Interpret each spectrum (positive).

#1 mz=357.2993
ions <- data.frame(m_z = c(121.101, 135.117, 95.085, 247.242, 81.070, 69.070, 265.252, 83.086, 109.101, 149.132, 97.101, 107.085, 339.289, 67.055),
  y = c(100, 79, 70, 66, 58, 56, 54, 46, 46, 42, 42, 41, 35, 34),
  annotation = c(NA, "C10H15+", "C7H11+", "C18H31+", "C6H9+", "C5H9+", "C18H33O+ (C3H8O3 lost)", "C6H11+", "C8H13+", "C11H17+", "C7H13+", "C8H11+", "C21H39O3+ (H2O lost)", "C5H7+"))
Annotation: C21H40O4, seen as [M+H]+: MG 18:1. (monoacylglycerol). Observed at 7.8 min.

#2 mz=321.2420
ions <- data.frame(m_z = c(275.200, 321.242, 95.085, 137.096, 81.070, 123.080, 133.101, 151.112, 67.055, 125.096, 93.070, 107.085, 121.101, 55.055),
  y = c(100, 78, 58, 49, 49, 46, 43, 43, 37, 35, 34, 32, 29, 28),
  annotation = c("C18H27O2+ (C2H6O lost)", "C20H33O3+ precursor", "C7H11+", "C9H13O+", "C6H9+", "C8H11O+", "C10H13+", "C10H15O+", "C5H7+", "C8H13O+", "C7H9+", "C8H11+", NA, "C4H7+"))
Annotation: Ion formula C20H33O3+; adduct and structure open. Possibly formed in the source. Observed at 7.5 min.

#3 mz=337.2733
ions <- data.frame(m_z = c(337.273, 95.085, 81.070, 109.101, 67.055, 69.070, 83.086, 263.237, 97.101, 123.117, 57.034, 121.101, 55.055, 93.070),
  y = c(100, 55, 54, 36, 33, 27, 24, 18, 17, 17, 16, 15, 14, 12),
  annotation = c("C21H37O3+ precursor", "C7H11+", "C6H9+", "C8H13+", "C5H7+", "C5H9+", "C6H11+", "C18H31O+ (C3H6O2 lost)", "C7H13+", "C9H15+", "C3H5O+", NA, "C4H7+", "C7H9+"))
Annotation: Ion formula C21H37O3+; adduct and structure open. Observed at 7.5 min.

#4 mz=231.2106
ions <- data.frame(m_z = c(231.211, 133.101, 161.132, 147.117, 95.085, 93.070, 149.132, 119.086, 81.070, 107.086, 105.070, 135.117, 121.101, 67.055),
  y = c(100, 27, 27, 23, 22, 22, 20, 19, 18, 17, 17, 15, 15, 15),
  annotation = c("C17H27+ precursor", "C10H13+ (C7H14 lost)", "C12H17+ (C5H10 lost)", "C11H15+ (C6H12 lost)", "C7H11+", "C7H9+", "C11H17+ (C6H10 lost)", "C9H11+", "C6H9+", "C8H11+", "C8H9+", "C10H15+ (C7H12 lost)", NA, "C5H7+"))
Annotation: Ion formula C17H27+; adduct and structure open. Observed at 7.9 min.

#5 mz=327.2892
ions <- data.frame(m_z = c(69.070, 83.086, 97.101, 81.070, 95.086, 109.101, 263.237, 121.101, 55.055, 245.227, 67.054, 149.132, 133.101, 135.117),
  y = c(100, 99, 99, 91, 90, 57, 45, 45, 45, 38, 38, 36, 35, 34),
  annotation = c(NA, "C6H11+", "C7H13+", "C6H9+", "C7H11+", "C8H13+", "C18H31O+ (C2H8O2 lost)", NA, NA, "C18H29+ (C2H10O3 lost)", NA, "C11H17+", "C10H13+", "C10H15+"))
Annotation: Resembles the [M+H]+ spectrum of FA 18:2 ethyl ester (m/z 309.2788); the precursor differs by +H2O. That gives C20H39O3+. Reads as water added: a hydrated form, or a less dehydrated ion of the same compound. The scaffold is a hypothesis. Observed at 7.8 min.

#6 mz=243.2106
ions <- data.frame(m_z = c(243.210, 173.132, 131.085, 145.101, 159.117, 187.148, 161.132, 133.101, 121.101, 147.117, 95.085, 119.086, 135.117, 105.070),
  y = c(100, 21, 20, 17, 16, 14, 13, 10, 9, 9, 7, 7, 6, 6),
  annotation = c("C18H27+ precursor", "C13H17+ (C5H10 lost)", "C10H11+", "C11H13+ (C7H14 lost)", "C12H15+ (C6H12 lost)", "C14H19+ (C4H8 lost)", "C12H17+ (C6H10 lost)", "C10H13+", NA, "C11H15+ (C7H12 lost)", "C7H11+", "C9H11+", "C10H15+", "C8H9+"))
Annotation: Ion formula C18H27+; adduct and structure open. Observed at 7.6 min.

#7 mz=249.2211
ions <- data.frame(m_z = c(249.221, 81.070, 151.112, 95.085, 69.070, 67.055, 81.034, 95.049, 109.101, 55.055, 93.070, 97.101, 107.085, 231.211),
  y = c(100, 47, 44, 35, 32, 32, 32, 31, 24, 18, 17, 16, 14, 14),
  annotation = c("C17H29O+ precursor", "C6H9+", "C10H15O+ (C7H14 lost)", "C7H11+", "C5H9+", "C5H7+", "C5H5O+", "C6H7O+", "C8H13+", "C4H7+", "C7H9+", "C7H13+", "C8H11+", "C17H27+ (H2O lost)"))
Annotation: Ion formula C17H29O+; adduct and structure open. Observed at 7.9 min.

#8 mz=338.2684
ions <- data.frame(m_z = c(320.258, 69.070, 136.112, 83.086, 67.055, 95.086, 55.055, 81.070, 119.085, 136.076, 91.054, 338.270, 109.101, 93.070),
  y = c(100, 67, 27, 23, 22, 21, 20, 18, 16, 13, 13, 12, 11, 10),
  annotation = c("C20H34NO2+ (H2O lost)", "C5H9+", "C9H14N+", "C6H11+", "C5H7+", "C7H11+", "C4H7+", "C6H9+", "C9H11+", "C8H10NO+", "C7H7+", "C20H36NO3+ precursor", "C8H13+", "C7H9+"))
Annotation: Ion formula C20H36NO3+; adduct and structure open. Observed at 7.6 min.

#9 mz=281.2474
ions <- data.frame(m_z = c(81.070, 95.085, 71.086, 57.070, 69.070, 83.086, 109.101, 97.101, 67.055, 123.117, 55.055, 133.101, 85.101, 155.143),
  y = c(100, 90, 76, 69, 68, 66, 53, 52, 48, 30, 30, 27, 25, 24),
  annotation = c("C6H9+", "C7H11+", "C5H11+", "C4H9+", "C5H9+", "C6H11+", "C8H13+", "C7H13+", "C5H7+", "C9H15+", "C4H7+", "C10H13+", "C6H13+", "C10H19O+"))
Annotation: Ion formula C18H33O2+; adduct and structure open. Likely class: Fatty Acyls. Observed at 7.3 min.

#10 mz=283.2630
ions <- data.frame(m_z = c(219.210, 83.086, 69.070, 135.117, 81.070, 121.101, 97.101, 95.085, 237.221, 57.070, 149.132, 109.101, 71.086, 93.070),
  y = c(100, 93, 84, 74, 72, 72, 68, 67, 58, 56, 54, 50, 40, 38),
  annotation = c("C16H27+ (C2H8O2 lost)", "C6H11+", "C5H9+", "C10H15+", "C6H9+", NA, "C7H13+", "C7H11+", NA, "C4H9+", "C11H17+", "C8H13+", "C5H11+", "C7H9+"))
Annotation: [M+H]+ of C18H34O2. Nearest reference: FA 18:1; the fit is partial. Double-bond position and branching are not determined. Class: fatty acid. Observed at 7.5 min.

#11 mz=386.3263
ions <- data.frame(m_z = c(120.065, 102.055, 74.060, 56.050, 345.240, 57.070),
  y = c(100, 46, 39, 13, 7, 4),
  annotation = c("C4H10NO3+", "C4H8NO2+", "C3H8NO+", "C3H6N+", NA, "C4H9+"))
Annotation: Ion formula C22H44NO4+; adduct and structure open. Likely class: Carboxylic acids and derivatives. Observed at 7.9 min.

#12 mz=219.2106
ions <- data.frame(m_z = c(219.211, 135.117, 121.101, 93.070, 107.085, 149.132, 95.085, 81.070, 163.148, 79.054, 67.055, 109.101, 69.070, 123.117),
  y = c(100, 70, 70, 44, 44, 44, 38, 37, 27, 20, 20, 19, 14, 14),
  annotation = c("C16H27+ precursor", "C10H15+ (C6H12 lost)", NA, "C7H9+", "C8H11+", "C11H17+ (C5H10 lost)", "C7H11+", "C6H9+", "C12H19+ (C4H8 lost)", "C6H7+", "C5H7+", "C8H13+", "C5H9+", "C9H15+ (C7H12 lost)"))
Annotation: Ion formula C16H27+; adduct and structure open. Observed at 7.6 min.

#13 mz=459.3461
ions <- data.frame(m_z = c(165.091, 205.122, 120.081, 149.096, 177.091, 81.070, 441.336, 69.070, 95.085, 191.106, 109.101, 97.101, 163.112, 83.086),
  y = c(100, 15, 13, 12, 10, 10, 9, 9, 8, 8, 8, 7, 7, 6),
  annotation = c("C10H13O2+", "C13H17O2+", NA, "C10H13O+", "C11H13O2+", "C6H9+", "C29H45O3+ (H2O lost)", "C5H9+", "C7H11+", "C12H15O2+", "C8H13+", "C7H13+", "C11H15O+", "C6H11+"))
Annotation: Level 4: C29H47O4+. Observed at 7.9 min.

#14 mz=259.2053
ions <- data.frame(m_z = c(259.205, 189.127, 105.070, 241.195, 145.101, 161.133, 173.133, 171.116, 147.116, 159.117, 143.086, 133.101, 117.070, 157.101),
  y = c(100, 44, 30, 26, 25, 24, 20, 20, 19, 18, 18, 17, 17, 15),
  annotation = c("C18H27O+ precursor", "C13H17O+ (C5H10 lost)", "C8H9+", "C18H25+ (H2O lost)", "C11H13+", "C12H17+ (C6H10O lost)", "C13H17+ (C5H10O lost)", "C13H15+ (C5H12O lost)", "C11H15+", "C12H15+", "C11H11+", "C10H13+", "C9H9+", "C12H13+"))
Annotation: Ion formula C18H27O+; adduct and structure open. Likely class: Fatty Acyls. Observed at 7.9 min.

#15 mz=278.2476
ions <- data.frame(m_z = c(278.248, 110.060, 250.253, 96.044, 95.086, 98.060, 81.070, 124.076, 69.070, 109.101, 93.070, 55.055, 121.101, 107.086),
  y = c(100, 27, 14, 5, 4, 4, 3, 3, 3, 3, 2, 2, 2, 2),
  annotation = c("C18H32NO+ precursor", "C6H8NO+", "C17H32N+ (CO lost)", "C5H6NO+", "C7H11+", "C5H8NO+", "C6H9+", "C7H10NO+", "C5H9+", "C8H13+", "C7H9+", "C4H7+", NA, "C8H11+"))
Annotation: Ion formula C18H32NO+; adduct and structure open. Observed at 7.7 min.

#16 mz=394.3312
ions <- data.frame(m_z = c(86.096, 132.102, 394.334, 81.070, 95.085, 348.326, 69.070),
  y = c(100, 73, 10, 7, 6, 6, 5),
  annotation = c("C5H12N+", "C6H14NO2+", "C24H44NO3+ precursor", "C6H9+", "C7H11+", "C23H42NO+ (CH2O2 lost)", "C5H9+"))
Annotation: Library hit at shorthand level: FA 18:2 amide of leucine | C24H43NO3 | [M+H]+. (N-acyl amide). Observed at 7.9 min.

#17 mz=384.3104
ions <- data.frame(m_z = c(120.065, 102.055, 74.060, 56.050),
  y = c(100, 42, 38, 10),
  annotation = c("C4H10NO3+", "C4H8NO2+", "C3H8NO+", "C3H6N+"))
Annotation: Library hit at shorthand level: FA 18:1 amide of threonine | C22H41NO4 | [M+H]+. Ambiguous: FA 18:1 amide of homoserine fits too. Compound class: N-acyl amide. Observed at 7.5 min.

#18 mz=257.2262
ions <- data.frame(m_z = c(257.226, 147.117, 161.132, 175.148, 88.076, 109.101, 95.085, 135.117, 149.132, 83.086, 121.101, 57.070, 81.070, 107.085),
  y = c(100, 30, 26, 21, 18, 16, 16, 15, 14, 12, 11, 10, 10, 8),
  annotation = c("C19H29+ precursor", "C11H15+", "C12H17+ (C7H12 lost)", "C13H19+ (C6H10 lost)", NA, "C8H13+", "C7H11+", "C10H15+", "C11H17+", "C6H11+", NA, "C4H9+", "C6H9+", "C8H11+"))
Annotation: Ion formula C19H29+; adduct and structure open. Observed at 7.7 min.
Ranked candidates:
  Androstenol, CC12C=CCC1C1CCC3CC(O)CCC3(C)C1CC2 as [M+H-H2O]+ 21%
  Androstane-3,17-diol, CC12CCC3C(CCC4CC(O)CCC43C)C1CCC2O as [M+H-2H2O]+ 13%
  CC12CCCC=C1CCC1C2CCC2(C)C(O)CCC12 as [M+H-H2O]+ 8%
  CC12CCC3C(CCC4CCC(O)CC43C)C1CCC2O as [M+H-2H2O]+ 7%
  CC12CCCC1C1CCC3CC(O)CCC3(C)C1CC2O as [M+H-2H2O]+ 5%
  something else 46%

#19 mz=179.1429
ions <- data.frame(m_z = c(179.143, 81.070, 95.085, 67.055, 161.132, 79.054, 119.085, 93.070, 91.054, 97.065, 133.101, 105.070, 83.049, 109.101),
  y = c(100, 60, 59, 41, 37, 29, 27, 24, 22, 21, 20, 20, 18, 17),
  annotation = c("C12H19O+ precursor", "C6H9+ (C6H10O lost)", "C7H11+ (C5H8O lost)", "C5H7+", "C12H17+ (H2O lost)", "C6H7+", "C9H11+ (C3H8O lost)", "C7H9+ (C5H10O lost)", "C7H7+ (C5H12O lost)", "C6H9O+ (C6H10 lost)", "C10H13+ (C2H6O lost)", "C8H9+ (C4H10O lost)", "C5H7O+ (C7H12 lost)", "C8H13+ (C4H6O lost)"))
Annotation: Ion formula C12H19O+; adduct and structure open. Observed at 7.8 min.

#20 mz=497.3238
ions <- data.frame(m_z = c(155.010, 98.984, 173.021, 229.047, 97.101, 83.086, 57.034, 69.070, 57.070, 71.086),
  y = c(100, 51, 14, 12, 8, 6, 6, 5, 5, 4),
  annotation = c("C3H8O5P+", "H4O4P+", "C3H10O6P+", "C6H14O7P+", "C7H13+", "C6H11+", "C3H5O+", "C5H9+", "C4H9+", "C5H11+"))
Annotation: [M+H]+ of LPG O-18:1, C24H49O8P. Observed at 7.3 min.

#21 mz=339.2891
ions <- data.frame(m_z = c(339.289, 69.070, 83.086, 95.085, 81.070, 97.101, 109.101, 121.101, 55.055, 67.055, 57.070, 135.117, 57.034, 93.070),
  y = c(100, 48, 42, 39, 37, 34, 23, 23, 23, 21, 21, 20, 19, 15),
  annotation = c("C21H39O3+ precursor", "C5H9+", "C6H11+", "C7H11+", "C6H9+", "C7H13+", "C8H13+", NA, "C4H7+", "C5H7+", "C4H9+", "C10H15+", "C3H5O+", "C7H9+"))
Annotation: Ion formula C21H39O3+; adduct and structure open. Likely class: Glycerolipids. Observed at 7.8 min.

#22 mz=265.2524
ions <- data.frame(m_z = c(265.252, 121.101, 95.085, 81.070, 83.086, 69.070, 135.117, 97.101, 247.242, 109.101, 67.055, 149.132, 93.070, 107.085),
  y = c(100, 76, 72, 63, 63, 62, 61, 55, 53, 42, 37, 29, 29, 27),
  annotation = c("C18H33O+ precursor", NA, "C7H11+", "C6H9+", "C6H11+", "C5H9+", "C10H15+", "C7H13+", "C18H31+ (H2O lost)", "C8H13+", "C5H7+", "C11H17+", "C7H9+", "C8H11+"))
Annotation: Ion formula C18H33O+; adduct and structure open. Likely class: Fatty Acyls. Observed at 7.9 min.

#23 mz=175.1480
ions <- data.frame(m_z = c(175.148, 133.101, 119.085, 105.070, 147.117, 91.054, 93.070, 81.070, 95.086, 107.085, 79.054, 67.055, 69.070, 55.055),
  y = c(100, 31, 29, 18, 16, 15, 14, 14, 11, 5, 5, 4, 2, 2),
  annotation = c("C13H19+ precursor", "C10H13+ (C3H6 lost)", "C9H11+ (C4H8 lost)", "C8H9+ (C5H10 lost)", "C11H15+ (C2H4 lost)", "C7H7+ (C6H12 lost)", "C7H9+ (C6H10 lost)", "C6H9+ (C7H10 lost)", "C7H11+ (C6H8 lost)", "C8H11+ (C5H8 lost)", "C6H7+ (C7H12 lost)", "C5H7+", "C5H9+", "C4H7+"))
Annotation: Ion formula C13H19+; adduct and structure open. Observed at 7.9 min.

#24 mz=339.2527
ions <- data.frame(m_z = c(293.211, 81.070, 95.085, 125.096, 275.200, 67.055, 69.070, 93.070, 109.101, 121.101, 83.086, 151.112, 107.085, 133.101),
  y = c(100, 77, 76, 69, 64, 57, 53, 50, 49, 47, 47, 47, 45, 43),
  annotation = c("C18H29O3+ (C2H6O lost)", "C6H9+", "C7H11+", "C8H13O+", "C18H27O2+ (C2H8O2 lost)", "C5H7+", "C5H9+", "C7H9+", "C8H13+", NA, "C6H11+", "C10H15O+", "C8H11+", "C10H13+"))
Annotation: Likely formula C20H34O4 ([M+H]+, ion C20H35O4+). Observed at 7.5 min.

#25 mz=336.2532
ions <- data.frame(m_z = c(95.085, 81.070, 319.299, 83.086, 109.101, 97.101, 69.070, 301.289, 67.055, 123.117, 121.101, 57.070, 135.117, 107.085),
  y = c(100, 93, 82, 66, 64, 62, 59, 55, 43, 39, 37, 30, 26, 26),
  annotation = c("C7H11+", "C6H9+", NA, "C6H11+", "C8H13+", "C7H13+", "C5H9+", NA, "C5H7+", "C9H15+", NA, "C4H9+", "C10H15+", "C8H11+"))
Annotation: Ion formula C20H34NO3+; adduct and structure open. Observed at 7.4 min.

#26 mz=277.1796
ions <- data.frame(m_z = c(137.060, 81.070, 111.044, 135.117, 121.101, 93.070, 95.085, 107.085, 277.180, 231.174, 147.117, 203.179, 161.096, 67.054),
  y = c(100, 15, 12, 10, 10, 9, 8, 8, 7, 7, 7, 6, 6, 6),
  annotation = c("C8H9O2+", "C6H9+", "C6H7O2+", "C10H15+", NA, "C7H9+", "C7H11+", "C8H11+", "C17H25O3+ precursor", "C16H23O+ (CH2O2 lost)", "C11H15+", "C15H23+ (C2H2O3 lost)", "C11H13O+", "C5H7+"))
Annotation: Ion formula C17H25O3+; adduct and structure open. Observed at 7.5 min.

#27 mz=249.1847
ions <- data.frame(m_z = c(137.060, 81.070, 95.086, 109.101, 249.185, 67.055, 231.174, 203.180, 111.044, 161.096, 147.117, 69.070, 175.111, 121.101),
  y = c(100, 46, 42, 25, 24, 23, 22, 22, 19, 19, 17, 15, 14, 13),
  annotation = c("C8H9O2+", "C6H9+", "C7H11+", "C8H13+", "C16H25O2+ precursor", "C5H7+", "C16H23O+ (H2O lost)", "C15H23+ (CH2O2 lost)", "C6H7O2+", "C11H13O+ (C5H12O lost)", "C11H15+", "C5H9+", "C12H15O+ (C4H10O lost)", NA))
Annotation: Ion formula C16H25O2+; adduct and structure open. Observed at 7.5 min.

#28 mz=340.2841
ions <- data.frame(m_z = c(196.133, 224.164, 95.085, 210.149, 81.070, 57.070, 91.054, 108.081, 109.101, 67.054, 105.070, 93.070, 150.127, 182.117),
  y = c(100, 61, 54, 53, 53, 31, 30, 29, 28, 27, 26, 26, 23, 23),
  annotation = c("C11H18NO2+", "C13H22NO2+", "C7H11+", "C12H20NO2+", "C6H9+", "C4H9+", "C7H7+", "C7H10N+", "C8H13+", "C5H7+", "C8H9+", "C7H9+", "C10H16N+", "C10H16NO2+"))
Annotation: Likely formula C20H37NO3 ([M+H]+, ion C20H38NO3+). Observed at 7.7 min.

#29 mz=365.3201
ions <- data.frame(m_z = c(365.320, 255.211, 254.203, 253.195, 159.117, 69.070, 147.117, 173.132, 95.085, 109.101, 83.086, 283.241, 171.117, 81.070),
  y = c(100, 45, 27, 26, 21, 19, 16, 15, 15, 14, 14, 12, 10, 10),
  annotation = c("C27H41+ precursor", "C19H27+", "C19H26+•", "C19H25+", "C12H15+", "C5H9+", "C11H15+", "C13H17+", "C7H11+", "C8H13+", "C6H11+", "C21H31+ (C6H10 lost)", "C13H15+", "C6H9+"))
Annotation: Best ion formula, uncertain: C27H41+. Observed at 7.7 min.

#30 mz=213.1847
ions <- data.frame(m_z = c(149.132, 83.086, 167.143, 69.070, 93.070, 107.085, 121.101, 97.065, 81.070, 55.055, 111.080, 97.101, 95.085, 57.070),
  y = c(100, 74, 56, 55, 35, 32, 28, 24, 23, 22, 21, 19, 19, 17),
  annotation = c("C11H17+ (C2H8O2 lost)", "C6H11+", "C11H19O+ (C2H6O lost)", "C5H9+", "C7H9+", "C8H11+", NA, "C6H9O+", "C6H9+", "C4H7+", "C7H11O+", "C7H13+", "C7H11+", "C4H9+"))
Annotation: Ion formula C13H25O2+; adduct and structure open. Observed at 8.0 min.

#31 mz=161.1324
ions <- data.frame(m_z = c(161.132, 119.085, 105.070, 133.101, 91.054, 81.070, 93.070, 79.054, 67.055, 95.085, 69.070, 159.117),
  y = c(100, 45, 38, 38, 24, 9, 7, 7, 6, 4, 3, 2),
  annotation = c("C12H17+ precursor", "C9H11+ (C3H6 lost)", "C8H9+ (C4H8 lost)", "C10H13+ (C2H4 lost)", "C7H7+ (C5H10 lost)", "C6H9+ (C6H8 lost)", "C7H9+ (C5H8 lost)", "C6H7+ (C6H10 lost)", "C5H7+ (C7H10 lost)", "C7H11+ (C5H6 lost)", "C5H9+ (C7H8 lost)", NA))
Annotation: Ion formula C12H17+; adduct and structure open. Observed at 7.9 min.

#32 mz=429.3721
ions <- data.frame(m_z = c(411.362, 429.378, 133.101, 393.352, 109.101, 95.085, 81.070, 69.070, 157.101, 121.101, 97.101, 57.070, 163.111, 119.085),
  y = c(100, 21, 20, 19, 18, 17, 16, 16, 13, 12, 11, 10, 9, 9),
  annotation = c("C29H47O+ (H2O lost)", NA, "C10H13+", "C29H45+ (2 H2O lost)", "C8H13+", "C7H11+", "C6H9+", "C5H9+", "C12H13+", NA, "C7H13+", "C4H9+", "C11H15O+", "C9H11+"))
Annotation: Likely formula C29H48O2 ([M+H]+, ion C29H49O2+). Likely class: Steroids and steroid derivatives. Observed at 7.5 min.
Ranked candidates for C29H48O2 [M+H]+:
  6alpha-hydroxystigmast-4-en-3-one, CCC(CCC(C)C1CCC2C3CC(O)C4=CC(=O)CCC4(C)C3CCC12C)C(C)C 9%
  CCC(CCC(C)C1CCC2C3C(=O)C=C4CC(O)CCC4(C)C3CCC12C)C(C)C 8%
  something else 83%

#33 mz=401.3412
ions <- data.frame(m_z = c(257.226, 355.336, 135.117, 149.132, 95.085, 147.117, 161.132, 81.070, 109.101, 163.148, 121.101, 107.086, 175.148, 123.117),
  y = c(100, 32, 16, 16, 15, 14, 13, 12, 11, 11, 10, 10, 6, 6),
  annotation = c("C19H29+", "C26H43+ (CH2O2 lost)", "C10H15+", "C11H17+", "C7H11+", "C11H15+", "C12H17+", "C6H9+", "C8H13+", "C12H19+", NA, "C8H11+", "C13H19+", "C9H15+"))
Annotation: Likely formula C27H44O2 ([M+H]+, ion C27H45O2+). Likely class: Steroids and steroid derivatives. Observed at 7.7 min.
Ranked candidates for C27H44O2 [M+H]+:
  CC(C=O)CCC1OC2CC3C4CCC5CCCCC5(C)C4CCC3(C)C2C1C 17%
  Sapogenins, CC1CCC2(OC1)OC1CC3C4CCC5CCCCC5(C)C4CCC3(C)C1C2C 14%
  CC(C)CCCC1C(=O)OC2CC3C4CCC5CCCCC5(C)C4CCC3(C)C21 (in silico) 5%
  CC(CO)CCC=C1CC2C(CC3C4CCC5CCCCC5(C)C4CCC23C)O1 4%
  something else 60%

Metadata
Source given for the study: environmental samples
Instrument: Q Exactive
Preparation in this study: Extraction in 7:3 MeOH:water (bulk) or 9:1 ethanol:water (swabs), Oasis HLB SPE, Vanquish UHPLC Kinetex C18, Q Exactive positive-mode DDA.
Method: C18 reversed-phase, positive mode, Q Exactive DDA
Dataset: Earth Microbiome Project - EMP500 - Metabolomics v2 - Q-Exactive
